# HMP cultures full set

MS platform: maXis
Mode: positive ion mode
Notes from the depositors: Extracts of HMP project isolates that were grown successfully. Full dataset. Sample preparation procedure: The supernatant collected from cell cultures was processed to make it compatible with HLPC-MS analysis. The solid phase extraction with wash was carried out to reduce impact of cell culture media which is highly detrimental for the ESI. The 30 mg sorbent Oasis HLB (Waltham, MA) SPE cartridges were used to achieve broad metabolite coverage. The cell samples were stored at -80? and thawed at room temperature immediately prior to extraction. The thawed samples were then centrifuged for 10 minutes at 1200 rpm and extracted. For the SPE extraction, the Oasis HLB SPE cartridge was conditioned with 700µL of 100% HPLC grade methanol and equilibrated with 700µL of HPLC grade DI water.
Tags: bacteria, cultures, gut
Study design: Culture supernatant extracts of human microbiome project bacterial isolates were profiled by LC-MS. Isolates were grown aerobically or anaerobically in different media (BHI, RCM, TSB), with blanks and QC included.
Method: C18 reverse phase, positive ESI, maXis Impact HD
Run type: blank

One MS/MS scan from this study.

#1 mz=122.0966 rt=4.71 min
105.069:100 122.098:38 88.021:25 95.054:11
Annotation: Ion formula C8H12N+; adduct and structure open. Confidence 1.00.
Annotated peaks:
105.069 C8H9+
